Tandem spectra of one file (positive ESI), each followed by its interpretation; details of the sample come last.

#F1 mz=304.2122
strong (>30%): 143.071 [C7H11O3+ loss of C8H19NO2] 287.186 [C15H27O5+ loss of NH3] 255.159 [C14H23O4+ loss of CH7NO] 201.112 [C10H17O4+ loss of C5H13NO] 151.076 [C9H11O2+ loss of C6H19NO3] 69.070 [C5H9+] 123.081 [C8H11O+ loss of C7H19NO4] 125.060 [C7H9O2+ loss of C8H21NO3] 229.144 [C12H21O4+ loss of C3H9NO]
medium (5-30%): 187.097 [C9H15O4+ loss of C6H15NO] 97.065 [C6H9O+] 90.977 273.170 [C14H25O5+ loss of CH5N] 183.102 113.060 [C6H9O2+ loss of C9H21NO3] 161.081 [C7H13O4+ loss of C8H17NO] 141.091 [C8H13O2+ loss of C7H17NO3] 169.086 81.070 [C6H9+] 79.055 [C6H7+] 256.163 288.189
Annotation: Composition C15H30NO5+; not identified further. Retention 203 s.

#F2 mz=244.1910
strong (>30%): 125.096 [C8H13O+ loss of C5H13NO2] 170.118 [C9H16NO2+ loss of C4H10O] 97.101 [C7H13+ loss of C6H13NO3] 226.180 [C13H24NO2+ loss of H2O] 83.086 [C6H11+ loss of C7H15NO3] 152.107 227.128 69.070 [C5H9+ loss of C8H17NO3] 189.112 55.055 [C4H7+ loss of C9H19NO3] 107.086 [C8H11+ loss of C5H15NO3]
medium (5-30%): 57.070 [C4H9+ loss of C9H17NO3] 81.070 [C6H9+ loss of C7H17NO3] 171.102 [C9H15O3+ loss of C4H11N] 79.054 [C6H7+ loss of C7H19NO3] 111.081 [C7H11O+ loss of C6H15NO2] 124.112 [C8H14N+ loss of C5H12O3] 74.097 [C4H12N+ loss of C9H14O3] 123.081 [C8H11O+ loss of C5H15NO2] 67.055 [C5H7+ loss of C8H19NO3] 209.117 139.075
Annotation: Likely formula C13H25NO3 ([M+H]+, ion C13H26NO3+). Retention 204 s.
Chance of each structure for C13H25NO3 [M+H]+: 9-(butylamino)-9-oxononanoic acid, CCCCNC(=O)CCCCCCCC(=O)O, p=0.23; CC(C)CNC(=O)CCCCCCCC(=O)O (in silico), p=0.13; other, p=0.64

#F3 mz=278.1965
strong (>30%): 243.159 [C13H23O4+ loss of H2O + NH3] 175.097 [C8H15O4+ loss of C5H13NO] 157.086 83.086 [C6H11+ loss of C7H17NO5] 111.081 [C7H11O+ loss of C6H17NO4]
medium (5-30%): 69.070 [C5H9+] 244.163 129.091 [C7H13O2+ loss of C6H15NO3] 55.055 [C4H7+] 176.100 139.075 [C8H11O2+ loss of C5H17NO3] 225.149 [C13H21O3+ loss of 2 H2O + NH3] 261.170 [C13H25O5+ loss of NH3] 158.089
weak (<5%): 207.138 [C13H19O2+ loss of H9NO3]
Annotation: Likely formula C13H24O5 ([M+NH4]+, ion C13H28NO5+). Class: Hydroxy acids and derivatives. Retention 206 s.
Chance of each structure for C13H24O5 [M+NH4]+: CC(C)(CO)COC(=O)CCCCCCC(=O)O (in silico), p=0.17; 8-(5-hydroxypentoxy)-8-oxooctanoic acid, O=C(O)CCCCCCC(=O)OCCCCCO, p=0.08; other, p=0.75

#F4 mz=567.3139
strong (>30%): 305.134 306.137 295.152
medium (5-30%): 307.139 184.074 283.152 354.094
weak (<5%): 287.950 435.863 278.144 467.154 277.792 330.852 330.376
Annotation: Not annotated. Retention 206 s.

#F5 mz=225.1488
strong (>30%): 225.149 [C13H21O3+ (precursor)] 109.065 [C7H9O+ loss of C6H12O2] 207.138 [C13H19O2+ loss of H2O] 93.070 [C7H9+ loss of C6H12O3]
medium (5-30%): 105.070 [C8H9+ loss of C5H12O3] 83.086 [C6H11+ loss of C7H10O3] 147.117 [C11H15+ loss of C2H6O3] 161.133 [C12H17+ loss of CH2O2 + H2O] 81.070 [C6H9+ loss of C7H12O3] 97.065 [C6H9O+ loss of C7H12O2] 69.070 [C5H9+ loss of C8H12O3] 107.086 [C8H11+ loss of C5H10O3] 111.081 [C7H11O+ loss of C6H10O2] 119.086 [C9H11+ loss of C4H10O3] 165.128 [C11H17O+ loss of C2H4O2] 95.049 [C6H7O+ loss of C7H14O2] 95.086 [C7H11+ loss of C6H10O3] 125.060 [C7H9O2+ loss of C6H12O] 79.055 [C6H7+ loss of C7H14O3] 123.081 [C8H11O+ loss of C5H10O2] 171.117 [C13H15+ loss of 3 H2O] 55.055 [C4H7+ loss of C9H14O3]
Annotation: Composition C13H21O3+; not identified further. Retention 207 s.

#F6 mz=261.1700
strong (>30%): 83.086 [C6H11+ loss of C7H14O5] 157.086 [C8H13O3+ loss of C5H12O2] 175.097 [C8H15O4+ loss of C5H10O] 243.159 [C13H23O4+ loss of H2O] 111.081 [C7H11O+ loss of C6H14O4] 69.070 [C5H9+ loss of C8H16O5]
medium (5-30%): 55.055 [C4H7+] 139.076 [C8H11O2+ loss of C5H14O3] 244.163 129.091 [C7H13O2+ loss of C6H12O3] 225.149 [C13H21O3+ loss of 2 H2O] 176.100 158.090 84.089 207.138 [C13H19O2+ loss of 3 H2O]
Annotation: Likely formula C13H24O5 ([M+H]+, ion C13H25O5+). Class: Hydroxy acids and derivatives. Retention 207 s.
Chance of each structure for C13H24O5 [M+H]+: CC(C)(CO)COC(=O)CCCCCCC(=O)O (in silico), p=0.12; 8-(5-hydroxypentoxy)-8-oxooctanoic acid, O=C(O)CCCCCCC(=O)OCCCCCO, p=0.06; other, p=0.82

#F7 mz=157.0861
strong (>30%): 83.086 [C6H11+ loss of C2H2O3] 55.055 [C4H7+ loss of C4H6O3] 69.070 [C5H9+ loss of C3H4O3]
medium (5-30%): 111.081 [C7H11O+ loss of CH2O2] 84.089 55.018 [C3H3O+ loss of C5H10O2]
weak (<5%): 93.070 [C7H9+ loss of CH2O2 + H2O]
Annotation: Composition C8H13O3+; not identified further. Retention 208 s.

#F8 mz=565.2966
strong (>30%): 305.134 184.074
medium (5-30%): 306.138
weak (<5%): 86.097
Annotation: No confident match or formula. Retention 209 s.

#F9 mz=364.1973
strong (>30%): 215.128 [C11H19O4+ loss of C5H11NO4]
medium (5-30%): 201.112 [C10H17O4+ loss of C6H13NO4] 111.044 [C6H7O2+] 216.132 129.055 [C6H9O3+] 69.070 [C5H9+] 115.039 [C5H7O3+] 101.060 [C5H9O2+]
weak (<5%): 147.065 [C6H11O4+] 141.091 [C8H13O2+]
Annotation: Likely formula C16H26O8 ([M+NH4]+, ion C16H30NO8+). Class: Carboxylic acids and derivatives. Retention 210 s.

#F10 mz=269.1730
strong (>30%): 269.173 [C13H26NaO4+ (precursor)]
medium (5-30%): 137.096 [C9H13O+ loss of C4H13NaO3] 119.086 [C9H11+ loss of C4H15NaO4] 165.091 253.144 207.138
weak (<5%): 95.086 [C7H11+ loss of C6H15NaO4] 235.133 69.070 [C5H9+] 93.070 [C7H9+ loss of C6H17NaO4] 123.081 [C8H11O+ loss of C5H15NaO3] 189.128 251.164 121.101 [C9H13+ loss of C4H13NaO4] 235.097 149.060 147.117 [C11H15+ loss of C2H11NaO4] 175.112 167.070 107.086 [C8H11+ loss of C5H15NaO4] 147.081 135.080 [C9H11O+ loss of C4H15NaO3]
Annotation: Likely formula C13H26O4 ([M+Na]+, ion C13H26NaO4+). Another ion of the same compound would help confirm this. Retention 210 s.

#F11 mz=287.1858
strong (>30%): 125.096 [C8H13O+ loss of C7H14O4] 229.144 [C12H21O4+ loss of C3H6O] 97.101 [C7H13+ loss of C8H14O5] 287.186 [C15H27O5+ (precursor)] 189.112 [C9H17O4+ loss of C6H10O]
medium (5-30%): 137.096 [C9H13O+ loss of C6H14O4] 171.102 [C9H15O3+ loss of C6H12O2] 83.086 [C6H11+] 107.086 [C8H11+ loss of C7H16O5] 119.086 [C9H11+ loss of C6H16O5] 55.055 [C4H7+] 269.175 [C15H25O4+ loss of H2O] 67.055 [C5H7+] 201.112 [C10H17O4+ loss of C5H10O] 211.133 [C12H19O3+ loss of C3H8O2] 165.091 193.123 [C12H17O2+ loss of C3H10O3] 81.070 [C6H9+] 153.091 [C9H13O2+ loss of C6H14O3] 135.081 [C9H11O+ loss of C6H16O4] 230.147 147.081 [C10H11O+ loss of C5H16O4]
Annotation: Ion formula probably C15H27O5+. Retention 211 s.

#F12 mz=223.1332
strong (>30%): 93.070 [C7H9+ loss of C6H10O3] 207.138 165.055 [C9H9O3+ loss of C4H10] 58.066 135.117 [C10H15+ loss of C3H4O3] 163.112 [C11H15O+ loss of C2H4O2] 121.065 [C8H9O+ loss of C5H10O2] 141.959 113.964 119.049 [C8H7O+ loss of C5H12O2] 195.138 [C12H19O2+ loss of CO] 149.133 [C11H17+ loss of C2H2O3] 205.123 [C13H17O2+ loss of H2O] 79.055 [C6H7+ loss of C7H12O3] 139.076 [C8H11O2+ loss of C5H8O] 95.086 [C7H11+ loss of C6H8O3] 107.086 [C8H11+ loss of C5H8O3] 91.054 [C7H7+ loss of C6H12O3]
medium (5-30%): 200.973 178.123 177.128 [C12H17O+ loss of CH2O2] 161.133 [C12H17+ loss of CH2O3]
Annotation: Composition C13H19O3+; not identified further. Retention 211 s.

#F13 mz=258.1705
strong (>30%): 241.144 [C13H21O4+ loss of NH3] 205.123 [C13H17O2+ loss of 2 H2O + NH3]
medium (5-30%): 135.117 [C10H15+ loss of C3H9NO4] 163.112 [C11H15O+ loss of C2H9NO3] 223.133 [C13H19O3+ loss of H2O + NH3] 242.147 139.076 [C8H11O2+ loss of C5H13NO2] 133.101 [C10H13+ loss of C3H11NO4] 177.128 [C12H17O+ loss of CH7NO3] 181.123 [C11H17O2+ loss of C2H7NO2] 206.126 195.138 [C12H19O2+ loss of CH5NO2] 79.055 [C6H7+ loss of C7H17NO4]
weak (<5%): 123.081 [C8H11O+ loss of C5H13NO3] 81.070 [C6H9+ loss of C7H15NO4] 155.070 [C8H11O3+ loss of C5H13NO]
Annotation: Likely formula C13H20O4 ([M+NH4]+, ion C13H24NO4+). Retention 212 s.

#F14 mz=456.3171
strong (>30%): 89.060 [C4H9O2+] 133.086 [C6H13O3+]
medium (5-30%): 87.044 [C4H7O2+] 177.112 [C8H17O4+] 59.050 [C3H7O+]
weak (<5%): 103.075 [C5H11O2+] 131.070 [C6H11O3+] 101.060 [C5H9O2+]
Annotation: Likely formula C21H42O9 ([M+NH4]+, ion C21H46NO9+). Retention 213 s.

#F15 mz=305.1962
strong (>30%): 229.144 [C12H21O4+ loss of C3H8O2] 59.050 [C3H7O+] 125.096 [C8H13O+ loss of C7H16O5] 101.060 [C5H9O2+] 97.101 [C7H13+] 189.112 [C9H17O4+ loss of C6H12O2]
medium (5-30%): 171.102 [C9H15O3+ loss of C6H14O3] 230.147 143.107 [C8H15O2+ loss of C7H14O4] 287.186 [C15H27O5+ loss of H2O] 83.086 [C6H11+] 111.044 [C6H7O2+ loss of C9H22O4] 117.091 [C6H13O2+ loss of C9H16O4] 55.055 [C4H7+] 107.086 [C8H11+ loss of C7H18O6] 129.055 [C6H9O3+ loss of C9H20O3]
weak (<5%): 57.034 [C3H5O+] 67.055 [C5H7+] 147.065 [C6H11O4+ loss of C9H18O2] 153.091 [C9H13O2+ loss of C6H16O4]
Annotation: Likely formula C15H28O6 ([M+H]+, ion C15H29O6+). Retention 214 s.
Chance of each structure for C15H28O6 [M+H]+: 9-[2-(2-hydroxypropoxy)propoxy]-9-oxononanoic acid, CC(O)COC(C)COC(=O)CCCCCCCC(=O)O, p=0.05; bis(3-hydroxypropyl) nonanedioate, O=C(CCCCCCCC(=O)OCCCO)OCCCO, p=0.04; bis(2-hydroxypropyl) nonanedioate, CC(O)COC(=O)CCCCCCCC(=O)OCC(C)O, p=0.03; other, p=0.88

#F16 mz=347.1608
strong (>30%): 283.108 [C16H15N2O3+ loss of C2H8O2] 255.113 [C15H15N2O2+ loss of C3H8O3] 315.134 [C17H19N2O4+ loss of CH4O] 137.096 [C9H13O+] 155.107 [C9H15O2+ loss of C9H8N2O3] 174.091 [C11H12NO+ loss of C7H11NO4] 231.113 [C13H15N2O2+ loss of C5H8O3]
medium (5-30%): 241.097 [C14H13N2O2+ loss of C4H10O3] 115.039 [C5H7O3+] 273.124 [C15H17N2O3+ loss of C3H6O2] 95.086 [C7H11+] 284.112 119.086 [C9H11+] 123.081 [C8H11O+] 216.102 [C13H14NO2+ loss of C5H9NO3] 141.091 [C8H13O2+] 313.201 256.117 229.144 96.045 [C5H6NO+] 297.123 [C17H17N2O3+ loss of CH6O2] 329.151 [C18H21N2O4+ loss of H2O]
Annotation: Likely formula C18H22N2O5 ([M+H]+, ion C18H23N2O5+). Retention 216 s.

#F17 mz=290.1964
strong (>30%): 151.076 [C9H11O2+ loss of C5H17NO3] 255.159 [C14H23O4+ loss of H2O + NH3] 123.081 [C8H11O+ loss of C6H17NO4]
medium (5-30%): 169.086 129.091 [C7H13O2+ loss of C7H15NO3] 187.097 [C9H15O4+ loss of C5H13NO] 115.039 [C5H7O3+ loss of C9H21NO2] 95.086 [C7H11+ loss of C7H17NO5] 152.079 133.065 [C9H9O+ loss of C5H19NO4] 69.070 [C5H9+] 256.163 81.070 [C6H9+] 141.091 [C8H13O2+ loss of C6H15NO3]
weak (<5%): 273.170 [C14H25O5+ loss of NH3]
Annotation: Likely formula C14H24O5 ([M+NH4]+, ion C14H28NO5+). Retention 217 s.

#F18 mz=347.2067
strong (>30%): 229.144 [C12H21O4+ loss of C5H10O3] 69.070 [C5H9+] 143.070 [C7H11O3+] 101.060 [C5H9O2+] 215.128 [C11H19O4+ loss of C6H12O3]
medium (5-30%): 111.044 [C6H7O2+] 115.076 [C6H11O2+] 129.055 [C6H9O3+] 155.107 [C9H15O2+ loss of C8H16O5] 137.096 [C9H13O+] 313.201 201.149 [C11H21O3+ loss of C6H10O4] 161.081 [C7H13O4+ loss of C10H18O3] 123.081 [C8H11O+] 95.086 [C7H11+] 125.060 [C7H9O2+] 273.124 230.147 147.065 [C6H11O4+] 227.128 [C12H19O4+ loss of C5H12O3] 129.091 [C7H13O2+] 315.135
Annotation: Ion formula probably C17H31O7+. Retention 220 s.

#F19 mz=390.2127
strong (>30%): 227.128 [C12H19O4+ loss of C6H13NO4] 241.144 [C13H21O4+ loss of C5H11NO4] 215.128 [C11H19O4+ loss of C7H13NO4] 159.065 [C7H11O4+] 173.081 [C8H13O4+]
medium (5-30%): 141.055 [C7H9O3+] 137.060 [C8H9O2+] 149.024 [C8H5O3+] 111.044 [C6H7O2+] 155.070 [C8H11O3+] 69.070 [C5H9+] 201.112 [C10H17O4+ loss of C8H15NO4] 245.139 [C12H21O5+ loss of C6H11NO3] 228.131 242.147 113.060 [C6H9O2+] 216.131 129.055 [C6H9O3+] 101.060 [C5H9O2+] 259.154 [C13H23O5+ loss of C5H9NO3] 115.039 [C5H7O3+]
weak (<5%): 87.044 [C4H7O2+]
Annotation: Likely formula C18H28O8 ([M+NH4]+, ion C18H32NO8+). Retention 222 s.

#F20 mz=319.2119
strong (>30%): 215.128 [C11H19O4+ loss of C5H12O2] 111.044 [C6H7O2+] 301.201 [C16H29O5+ loss of H2O] 129.055 [C6H9O3+ loss of C10H22O3] 101.060 [C5H9O2+] 147.065 [C6H11O4+ loss of C10H20O2] 69.070 [C5H9+]
medium (5-30%): 302.205 216.132 83.049 [C5H7O+] 83.086 [C6H11+] 197.117 175.097 [C8H15O4+ loss of C8H16O2] 55.055 [C4H7+] 115.076 [C6H11O2+] 112.048 179.107 130.058 157.086 [C8H13O3+ loss of C8H18O3] 111.081 [C7H11O+]
weak (<5%): 243.160 [C13H23O4+ loss of C3H8O2]
Annotation: Likely formula C16H30O6 ([M+H]+, ion C16H31O6+). Class: Fatty Acyls. Retention 222 s.
Chance of each structure for C16H30O6 [M+H]+: bis(3-hydroxy-2,2-dimethylpropyl) hexanedioate, CC(C)(CO)COC(=O)CCCCC(=O)OCC(C)(C)CO, p=0.21; bis(5-hydroxypentyl) hexanedioate, O=C(CCCCC(=O)OCCCCCO)OCCCCCO, p=0.05; other, p=0.74

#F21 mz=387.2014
strong (>30%): 85.029 [C4H5O2+] 171.102 [C9H15O3+] 69.070 [C5H9+] 125.096 [C8H13O+] 153.091 [C9H13O2+] 319.149 199.097 [C10H15O4+ loss of C9H16O4] 387.202 [C19H31O8+ (precursor)] 67.055 [C5H7+] 111.044 [C6H7O2+] 97.101 [C7H13+] 189.112 [C9H17O4+ loss of C10H14O4] 369.191 [C19H29O7+ loss of H2O] 131.034 [C5H7O4+] 239.165 [C14H23O3+ loss of C5H8O5] 215.128 [C11H19O4+ loss of C8H12O4]
medium (5-30%): 107.086 [C8H11+] 109.101 [C8H13+] 129.055 [C6H9O3+] 101.060 [C5H9O2+] 55.055 [C4H7+] 93.070 [C7H9+]
Annotation: Composition C19H31O8+; not identified further. Retention 222 s.

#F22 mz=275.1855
strong (>30%): 257.175 [C14H25O4+ loss of H2O] 125.096 [C8H13O+ loss of C6H14O4] 97.101 [C7H13+ loss of C7H14O5] 189.112 [C9H17O4+ loss of C5H10O] 171.102 [C9H15O3+ loss of C5H12O2] 69.070 [C5H9+]
medium (5-30%): 258.178 83.086 [C6H11+ loss of C8H16O5] 107.086 [C8H11+ loss of C6H16O5] 55.055 [C4H7+] 135.081 [C9H11O+ loss of C5H16O4] 126.100 153.091 190.116 67.055 [C5H7+] 239.164 [C14H23O3+ loss of 2 H2O] 172.105 143.107 [C8H15O2+ loss of C6H12O3] 221.154 [C14H21O2+ loss of 3 H2O] 79.055 [C6H7+ loss of C8H20O5] 81.070 [C6H9+ loss of C8H18O5] 69.034 [C4H5O+]
Annotation: Likely formula C14H26O5 ([M+H]+, ion C14H27O5+). Class: Hydroxy acids and derivatives. Retention 223 s.
Chance of each structure for C14H26O5 [M+H]+: neopentyl glycol azelate, CC(C)(CO)COC(=O)CCCCCCCC(=O)O, p=0.30; 9-(5-hydroxypentoxy)-9-oxononanoic acid, O=C(O)CCCCCCCC(=O)OCCCCCO, p=0.09; other, p=0.61

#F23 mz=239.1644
strong (>30%): 239.164 [C14H23O3+ (precursor)] 109.065 [C7H9O+ loss of C7H14O2] 221.154 [C14H21O2+ loss of H2O]
medium (5-30%): 107.086 [C8H11+ loss of C6H12O3] 93.070 [C7H9+ loss of C7H14O3] 81.070 [C6H9+ loss of C8H14O3] 119.086 [C9H11+ loss of C5H12O3] 95.086 [C7H11+ loss of C7H12O3] 123.081 [C8H11O+ loss of C6H12O2] 69.070 [C5H9+ loss of C9H14O3] 105.070 [C8H9+ loss of C6H14O3] 97.101 [C7H13+ loss of C7H10O3] 67.055 [C5H7+ loss of C9H16O3] 222.157 55.055 [C4H7+ loss of C10H16O3] 79.055 [C6H7+ loss of C8H16O3] 161.133 [C12H17+ loss of C2H6O3] 125.096 [C8H13O+ loss of C6H10O2] 185.133 [C14H17+ loss of 3 H2O] 111.081 97.065 [C6H9O+ loss of C8H14O2] 83.086 [C6H11+ loss of C8H12O3]
Annotation: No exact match. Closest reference: FA 18:2;O3 ([M+H-2H2O]+ 293.2111), shifted by -54.0470 (-C4H6). (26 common, 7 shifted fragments) That gives C14H23O3+. Treat the relationship as a lead only. May be an in-source fragment of F21. Retention 223 s.

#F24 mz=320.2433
strong (>30%): 257.175 [C14H25O4+ loss of C2H9NO] 189.112 [C9H17O4+ loss of C7H17NO]
medium (5-30%): 301.201 125.096 [C8H13O+ loss of C8H21NO4] 83.086 [C6H11+] 129.091 [C7H13O2+ loss of C9H21NO3] 69.070 [C5H9+] 251.087 215.128 175.097 [C8H15O4+ loss of C8H19NO] 111.081 [C7H11O+] 258.178 97.101 [C7H13+] 233.077 143.071 [C7H11O3+ loss of C9H23NO2] 302.205 59.050 [C3H7O+] 143.107 [C8H15O2+ loss of C8H19NO3] 157.086 [C8H13O3+ loss of C8H21NO2] 320.244 [C16H34NO5+ (precursor)] 171.102 [C9H15O3+ loss of C7H19NO2] 161.081 [C7H13O4+ loss of C9H21NO]
Annotation: Likely formula C16H30O5 ([M+NH4]+, ion C16H34NO5+). Retention 224 s.
Chance of each structure for C16H30O5 [M+NH4]+: Gemcabene, CC(C)(CCCCOCCCCC(C)(C)C(=O)O)C(=O)O, p=0.14; O=C(O)CCCCCCCC(=O)OCCCCCCCO (in silico), p=0.07; other, p=0.79

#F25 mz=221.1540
strong (>30%): 221.154 [C14H21O2+ (precursor)] 107.086 [C8H11+ loss of C6H10O2] 93.070 [C7H9+ loss of C7H12O2]
medium (5-30%): 109.065 [C7H9O+ loss of C7H12O] 81.070 [C6H9+ loss of C8H12O2] 105.070 [C8H9+ loss of C6H12O2] 79.054 [C6H7+ loss of C8H14O2] 185.133 [C14H17+ loss of 2 H2O] 119.086 [C9H11+ loss of C5H10O2] 161.133 [C12H17+ loss of C2H4O2] 91.054 [C7H7+ loss of C7H14O2] 119.049 [C8H7O+ loss of C6H14O] 95.086 [C7H11+ loss of C7H10O2] 178.123 123.081 [C8H11O+ loss of C6H10O] 203.143 [C14H19O+ loss of H2O] 58.066 143.086 [C11H11+ loss of C3H10O2] 83.086 [C6H11+ loss of C8H10O2] 95.049 [C6H7O+ loss of C8H14O] 159.117 [C12H15+ loss of C2H6O2] 121.101 [C9H13+ loss of C5H8O2]
Annotation: Composition C14H21O2+; not identified further. Possibly an in-source product of F23. Retention 225 s.

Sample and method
Sample origin: Mus musculus
Mass spectrometer: Q Exactive
Study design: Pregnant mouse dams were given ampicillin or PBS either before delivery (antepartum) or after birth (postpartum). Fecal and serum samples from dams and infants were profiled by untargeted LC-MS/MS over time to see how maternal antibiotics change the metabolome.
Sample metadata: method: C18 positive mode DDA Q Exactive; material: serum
Data set: Maternal Infant Mouse Antibiotics
Keywords: antibiotics, milk
MassIVE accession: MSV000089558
